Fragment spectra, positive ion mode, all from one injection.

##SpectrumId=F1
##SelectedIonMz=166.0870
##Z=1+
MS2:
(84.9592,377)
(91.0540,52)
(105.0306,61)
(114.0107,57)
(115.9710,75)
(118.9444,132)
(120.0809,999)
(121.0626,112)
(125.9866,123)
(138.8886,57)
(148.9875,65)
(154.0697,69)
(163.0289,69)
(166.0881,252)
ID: C9H12NO2+; most likely C9H11NO2 as [M+H]+. No structure assigned. (p = 0.98). tR 59 s.
Assigned peaks: 166.0881 C9H12NO2+ (precursor); 120.0809 C8H10N+ (CH2O2 lost); 91.0540 C7H7+ (C2H5NO2 lost)

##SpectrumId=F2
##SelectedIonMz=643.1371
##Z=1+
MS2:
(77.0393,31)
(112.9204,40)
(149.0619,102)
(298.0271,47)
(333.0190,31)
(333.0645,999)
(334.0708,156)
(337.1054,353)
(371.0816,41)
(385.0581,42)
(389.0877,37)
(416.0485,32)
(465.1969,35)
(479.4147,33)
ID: Composition C24H28N8NaO8S2+; not identified further. (p = 0.98). tR 192 s.

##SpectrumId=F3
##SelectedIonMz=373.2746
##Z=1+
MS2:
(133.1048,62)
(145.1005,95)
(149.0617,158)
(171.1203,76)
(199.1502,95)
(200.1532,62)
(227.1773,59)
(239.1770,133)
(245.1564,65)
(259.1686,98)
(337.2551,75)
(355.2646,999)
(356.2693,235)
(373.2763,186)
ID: Composition C24H37O3+; not identified further. Class: Steroids and steroid derivatives. (p = 1.00). tR 235 s.
Assigned peaks: 373.2763 C24H37O3+ (precursor); 355.2646 C24H35O2+ (H2O lost); 259.1686 C17H23O2+ (C7H14O lost); 145.1005 C11H13+

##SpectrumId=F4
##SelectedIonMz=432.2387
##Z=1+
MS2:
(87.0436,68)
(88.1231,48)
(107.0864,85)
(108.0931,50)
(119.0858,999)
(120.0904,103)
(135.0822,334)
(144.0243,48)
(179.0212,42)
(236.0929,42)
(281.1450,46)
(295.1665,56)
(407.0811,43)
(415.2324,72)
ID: Composition C24H34NO6+; not identified further. (p = 0.93). tR 267 s.
Assigned peaks: 236.0929 C12H14NO4+ (C12H20O2 lost); 119.0858 C9H11+; 107.0864 C8H11+; 87.0436 C4H7O2+

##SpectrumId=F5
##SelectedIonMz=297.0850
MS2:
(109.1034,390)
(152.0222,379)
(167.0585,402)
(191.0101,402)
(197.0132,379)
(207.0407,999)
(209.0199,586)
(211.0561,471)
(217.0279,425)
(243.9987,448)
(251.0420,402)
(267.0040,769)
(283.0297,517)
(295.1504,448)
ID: Not annotated. tR 288 s.

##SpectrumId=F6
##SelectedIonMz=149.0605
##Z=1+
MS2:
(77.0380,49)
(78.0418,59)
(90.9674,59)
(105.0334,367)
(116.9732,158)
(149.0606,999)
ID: C9H9O2+; most likely C9H8O2 as [M+H]+. No structure assigned. (p = 0.95). tR 328 s.
Ranked candidates for C9H8O2 [M+H]+: Cinnamic acid, O=C(O)C=Cc1ccccc1 (0.48); Vinyl benzoate, C=COC(=O)c1ccccc1 (0.13); none of these (0.39)
Assigned peaks: 149.0606 C9H9O2+ (precursor); 105.0334 C7H5O+ (C2H4O lost); 77.0380 C6H5+ (C3H4O2 lost)

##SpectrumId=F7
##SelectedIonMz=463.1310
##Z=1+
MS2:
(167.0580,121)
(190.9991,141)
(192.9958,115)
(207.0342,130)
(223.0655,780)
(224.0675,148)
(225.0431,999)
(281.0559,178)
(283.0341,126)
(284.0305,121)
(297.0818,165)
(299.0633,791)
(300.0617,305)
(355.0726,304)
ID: Composition C23H22F3N2O3S+; not identified further. (p = 0.92). tR 392 s.
Assigned peaks: 223.0655 C14H8FN2+; 192.9958 C9H5O3S+; 190.9991 C4H6F3O3S+

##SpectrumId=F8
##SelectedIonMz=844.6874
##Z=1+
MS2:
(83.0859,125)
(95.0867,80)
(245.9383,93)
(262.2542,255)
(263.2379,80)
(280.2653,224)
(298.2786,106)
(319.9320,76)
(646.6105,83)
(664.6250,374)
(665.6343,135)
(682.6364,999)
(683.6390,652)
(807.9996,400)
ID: C48H94NO10+; most likely C48H93NO10 as [M+H]+. No structure assigned. (p = 0.93). tR 517 s.
Assigned peaks: 682.6364 C42H84NO5+ (C6H10O5 lost); 664.6250 C42H82NO4+ (C6H12O6 lost); 646.6105 C42H80NO3+ (C6H14O7 lost); 280.2653 C18H34NO+; 263.2379 C18H31O+; 262.2542 C18H32N+; 83.0859 C6H11+

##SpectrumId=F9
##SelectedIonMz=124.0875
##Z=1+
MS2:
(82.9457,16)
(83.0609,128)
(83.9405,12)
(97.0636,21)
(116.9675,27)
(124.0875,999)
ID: Composition C6H10N3+; not identified further. (p = 0.98). tR 572 s.
Assigned peaks: 124.0875 C6H10N3+ (precursor); 83.0609 C4H7N2+ (C2H3N lost)

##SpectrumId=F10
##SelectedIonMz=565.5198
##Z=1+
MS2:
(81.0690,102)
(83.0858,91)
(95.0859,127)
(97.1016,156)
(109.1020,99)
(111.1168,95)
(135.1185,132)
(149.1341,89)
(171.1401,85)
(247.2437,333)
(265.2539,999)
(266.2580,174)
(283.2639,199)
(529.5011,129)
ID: Composition C36H69O4+; not identified further. Class: Fatty Acyls. (p = 1.00). tR 584 s.
Assigned peaks: 529.5011 C36H65O2+ (2 H2O lost); 283.2639 C18H35O2+; 265.2539 C18H33O+; 111.1168 C8H15+; 109.1020 C8H13+; 97.1016 C7H13+; 95.0859 C7H11+; 83.0858 C6H11+; 81.0690 C6H9+

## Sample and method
Mass spectrometer: maXis
Study design: Longitudinal fecal metabolomics of human infant stool samples collected at about months of age. The design is observational, with sample groups such as delivery mode (C-section or vaginal) and recent antibiotic use.
Run type: blank
Study: CMI - UVA Fecal Metabolomics Longitudinal Dataset
Keywords: CMI, GNPS, Fecal, Metabolomics
